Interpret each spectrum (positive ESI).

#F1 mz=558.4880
minor (<5%): 95.0870; 119.0499 [C8H7O+]; 122.0977; 135.1185; 151.0713; 250.2532; 262.2253; 445.4126
moderate (5-30%): 138.0634; 155.0916; 262.2540; 280.2652; 555.4629; 556.4738; 558.4832 [precursor]
major (>30%): 137.0600 [C8H9O2+]; 154.0862 [C8H12NO2+]
Assignment: C36H63NO3, [M+H]+: FA 28:1 amide of dopamine or an isomer (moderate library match). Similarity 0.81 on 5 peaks. RT 11.1 min.

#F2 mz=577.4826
minor (<5%): 163.1497; 167.1427 [C11H19O+]; 173.1322 [C13H17+]; 195.1388 [C12H19O2+]; 223.1710; 243.2097
moderate (5-30%): 81.0705 [C6H9+]; 95.0859 [C7H11+]; 99.0810 [C6H11O+]; 109.1009 [C8H13+]; 113.0960 [C7H13O+]; 121.1011 [C9H13+]; 123.1161 [C9H15+]; 133.1008 [C10H13+]; 135.1161 [C10H15+]; 137.0598 [C8H9O2+]; 137.1318 [C10H17+]; 147.1164 [C11H15+]; 149.1331 [C11H17+]; 151.0744; 151.1481 [C11H19+]; 165.1265; 209.1541 [C13H21O2+]; 261.2213 [C18H29O+]; 277.2166 [C18H29O2+]; 280.2368; 559.4697
major (>30%): 279.2320 [C18H31O2+]
Assignment: Best ion formula, uncertain: C36H65O5+. RT 10.3 min.

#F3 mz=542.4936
minor (<5%): 139.0953
moderate (5-30%): 122.0686
major (>30%): 121.0649 [C8H9O+]; 138.0911 [C8H12NO+]; 542.4927 [precursor]
Assignment: Ion formula C36H64NO2+; adduct and structure open. RT 11.3 min.

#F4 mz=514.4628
minor (<5%): 137.0598; 139.0932
moderate (5-30%): 122.0687
major (>30%): 121.0648 [C8H9O+]; 138.0916 [C8H12NO+]; 514.4627 [precursor]
Assignment: [M+H]+ of FA 26:1 amide of tyramine, C34H59NO2; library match, given at the level the spectrum supports. RT 10.8 min.

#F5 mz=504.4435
minor (<5%): 98.0605; 119.0498; 122.0705; 417.3739; 445.4081; 502.4522
moderate (5-30%): 138.0619; 151.0802; 154.0853; 504.4386 [precursor]
major (>30%): 137.0599 [C8H9O2+]
Assignment: Ion formula C32H58NO3+; adduct and structure open. Class: Phenols. RT 10.5 min.

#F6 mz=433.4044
minor (<5%): 85.1014 [C6H13+]; 107.0488 [C7H7O+]; 123.0422; 126.0646; 136.0873; 137.0605 [C8H9O2+]; 137.0981; 138.0669 [C8H10O2+•]; 139.0713; 149.0974; 151.0737; 165.0548; 177.0922; 179.0738; 191.1096; 193.0837; 205.1219; 206.1281; 220.1400; 431.3797
moderate (5-30%): 164.0834; 165.0907 [C10H13O2+]; 166.0949; 167.0715; 430.3817
major (>30%): 125.0600 [C7H9O2+]; 433.4047 [precursor]
Assignment: Ion formula C29H53O2+; adduct and structure open. RT 10.8 min.
Structure candidates for C29H52O2 [M+H]+, most likely first: 5-Tricosyl-1,3-benzenediol, CCCCCCCCCCCCCCCCCCCCCCCc1cc(O)cc(O)c1 0.27; not listed 0.73

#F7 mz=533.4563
moderate (5-30%): 79.0556; 81.0710; 105.0701 [C8H9+]; 109.1007 [C8H13+]; 123.1165 [C9H15+]; 133.1005 [C10H13+]; 136.1229; 137.0579; 137.0979; 145.0993; 147.1163 [C11H15+]; 151.1487 [C11H19+]; 157.1015 [C12H13+]; 159.1162 [C12H15+]; 161.1343; 195.1388 [C12H19O2+]; 221.1567; 235.1698 [C15H23O2+]; 259.2066 [C18H27O+]; 278.2202
major (>30%): 93.0710; 95.0865 [C7H11+]; 107.0862 [C8H11+]; 121.1011 [C9H13+]; 135.1162 [C10H15+]; 149.1316; 277.2162 [C18H29O2+]; 533.4593 [precursor]
Assignment: Ion formula C34H61O4+; adduct and structure open. RT 10.3 min.

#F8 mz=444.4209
minor (<5%): 109.1020 [C8H13+]; 123.0973; 340.3266; 441.3646
moderate (5-30%): 106.0726; 165.0896; 340.3569 [C22H46NO+]
major (>30%): 105.0703 [C8H9+]; 122.0962 [C8H12N+]; 444.4213 [precursor]
Assignment: C30H54NO+; most likely C30H53NO as [M+H]+. No structure assigned. RT 10.9 min.

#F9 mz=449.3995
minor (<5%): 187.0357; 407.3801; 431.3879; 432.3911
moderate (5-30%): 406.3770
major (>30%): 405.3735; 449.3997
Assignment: Not annotated. RT 10.7 min.

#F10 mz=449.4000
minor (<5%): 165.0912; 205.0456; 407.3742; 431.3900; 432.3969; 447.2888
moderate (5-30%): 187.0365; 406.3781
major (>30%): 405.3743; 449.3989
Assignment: Unassigned. RT 10.7 min.

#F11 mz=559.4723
moderate (5-30%): 107.0855 [C8H11+]; 121.1020 [C9H13+]; 133.1007 [C10H13+]; 135.1171 [C10H15+]; 147.1174 [C11H15+]; 149.1321 [C11H17+]; 151.0751 [C9H11O2+]; 151.1499; 161.1322 [C12H17+]; 163.1481 [C12H19+]; 173.1326 [C13H17+]; 195.1380 [C12H19O2+]; 209.1536 [C13H21O2+]; 223.1701 [C14H23O2+]; 243.2117 [C18H27+]; 261.2204; 263.2388; 280.2365; 431.3876 [C29H51O2+]; 445.4033 [C30H53O2+]
major (>30%): 81.0702 [C6H9+]; 95.0858 [C7H11+]; 109.1016 [C8H13+]; 123.1163 [C9H15+]; 137.0601 [C8H9O2+]; 137.1325 [C10H17+]; 279.2324 [C18H31O2+]; 559.4720 [precursor]
Assignment: Ion formula C36H63O4+; adduct and structure open. RT 10.2 min.

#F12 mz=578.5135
moderate (5-30%): 95.0866 [C7H11+]; 109.1014 [C8H13+]; 121.1008 [C9H13+]; 123.1156; 133.1013 [C10H13+]; 135.1167 [C10H15+]; 137.1297; 139.1118 [C9H15O+]; 149.1318 [C11H17+]; 161.1335 [C12H17+]; 261.2228; 263.2392; 277.2156 [C18H29O2+]; 280.2438; 281.2661; 316.2855 [C18H38NO3+]; 542.4957 [C36H64NO2+]; 561.5067; 575.4561; 578.5142 [precursor]
major (>30%): 137.0596 [C8H9O2+]; 151.0760 [C9H11O2+]; 262.2516; 279.2318 [C18H31O2+]; 280.2644 [C18H34NO+]; 298.2742 [C18H36NO2+]; 445.4040 [C30H53O2+]; 560.5038 [C36H66NO3+]
Assignment: Best ion formula, uncertain: C36H68NO4+. RT 10.3 min.

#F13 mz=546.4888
minor (<5%): 119.0487 [C8H7O+]; 121.0660; 151.0710; 154.0494; 155.0891; 305.1393; 417.3746; 544.4938
moderate (5-30%): 138.0629; 546.4893 [precursor]
major (>30%): 137.0596 [C8H9O2+]; 154.0868 [C8H12NO2+]
Assignment: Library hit: C(CCCCC)CCCCCCCCCCCCCCCCCCCCC(=O)NCCc1ccc(O)c(O)c1; C35H63NO3; [M+H]+. The spectrum does not place double bonds or branches. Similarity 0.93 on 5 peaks. RT 11.3 min.

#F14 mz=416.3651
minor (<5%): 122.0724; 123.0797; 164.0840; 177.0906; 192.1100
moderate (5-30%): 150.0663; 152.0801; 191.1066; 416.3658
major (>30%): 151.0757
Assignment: Unknown. RT 10.8 min.

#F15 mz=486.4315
minor (<5%): 103.0565; 109.1012; 122.0643; 137.0600; 139.0926; 163.0746; 177.0911; 472.4257
moderate (5-30%): 138.0915 [C8H12NO+]; 151.0731; 471.4193
major (>30%): 121.0647 [C8H9O+]; 486.4319 [precursor]
Assignment: C32H56NO2+; most likely C32H55NO2 as [M+H]+. No structure assigned. Class: Phenols. RT 10.3 min.

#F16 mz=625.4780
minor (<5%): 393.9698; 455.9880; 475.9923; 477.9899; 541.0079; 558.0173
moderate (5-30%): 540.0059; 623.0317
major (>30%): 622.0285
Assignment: No confident match or formula. RT 10.9 min.

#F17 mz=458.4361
minor (<5%): 83.0861; 123.1014; 151.0757; 355.3852
moderate (5-30%): 106.0739; 354.3717
major (>30%): 105.0700 [C8H9+]; 122.0972 [C8H12N+]; 458.4355 [precursor]
Assignment: C31H56NO+; most likely C31H55NO as [M+H]+. No structure assigned. RT 11.2 min.
Structure candidates for C31H55NO [M+H]+, most likely first: CCCCCCCCCCCCCCCCCCCCCCC(=O)NCCc1ccccc1 (in silico) 0.17; not listed 0.83

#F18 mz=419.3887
minor (<5%): 85.1017 [C6H13+]; 107.0500 [C7H7O+]; 123.0431; 126.0638; 137.0592 [C8H9O2+]; 153.0552
moderate (5-30%): 138.0669 [C8H10O2+•]
major (>30%): 125.0597 [C7H9O2+]; 419.3882 [precursor]
Assignment: C28H51O2+; most likely C28H50O2 as [M+H]+. No structure assigned. RT 10.5 min.
Structure candidates for C28H50O2 [M+H]+, most likely first: CCCCCCCCCCCCCCCCCCCCCc1cc(O)cc(OC)c1 0.21; 5-henicosyl-2-methylbenzene-1,3-diol, CCCCCCCCCCCCCCCCCCCCCc1cc(O)c(C)c(O)c1 0.20; not listed 0.59

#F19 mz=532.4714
minor (<5%): 119.0486 [C8H7O+]; 151.0755; 155.0885; 262.2560
moderate (5-30%): 138.0627; 532.4731 [precursor]
major (>30%): 137.0595 [C8H9O2+]; 154.0868 [C8H12NO2+]
Assignment: C34H61NO3, [M+H]+, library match (level 2). SMILES Oc1ccc(CCNC(=O)CCCCCCCCCCCCCCCCCCCCCCCCC)cc1O Chain isomers are possible. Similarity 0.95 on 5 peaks. RT 11.0 min.

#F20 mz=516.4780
minor (<5%): 103.0542 [C8H7+]; 139.0942
moderate (5-30%): 122.0681
major (>30%): 121.0650 [C8H9O+]; 138.0916 [C8H12NO+]; 516.4784 [precursor]
Assignment: [M+H]+ of C34H61NO2; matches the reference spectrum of CCCCCCCCCCCCCCCCCCCCCCCCCC(=O)NCCc1ccc(O)cc1. Branching and double-bond position are not determined by this spectrum. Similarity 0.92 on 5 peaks. RT 11.3 min.

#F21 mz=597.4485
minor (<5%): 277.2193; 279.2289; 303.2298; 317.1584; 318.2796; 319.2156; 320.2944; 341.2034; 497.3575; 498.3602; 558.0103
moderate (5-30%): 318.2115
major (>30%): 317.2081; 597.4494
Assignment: Unassigned. RT 10.6 min.

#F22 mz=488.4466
moderate (5-30%): 122.0681; 138.0911 [C8H12NO+]
major (>30%): 121.0649 [C8H9O+]; 488.4464 [precursor]
Assignment: C32H57NO2, seen as [M+H]+. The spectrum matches N-Tetracosanoyltyramine, CCCCCCCCCCCCCCCCCCCCCCCC(=O)NCCc1ccc(O)cc1 (MSI level 2). Branching and double-bond position are not determined by this spectrum. RT 10.7 min.

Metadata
Source given for the study: food metagenome
Mass spectrometer: maXis
Extract: ethanol-water (19:1)
Setting: solid material, frozen
Method: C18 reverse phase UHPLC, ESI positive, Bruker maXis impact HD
Food category: food_source_plant
Material: Quinoa_raw
Project: GFOP - Food - Beverage - Data set 1
Accession: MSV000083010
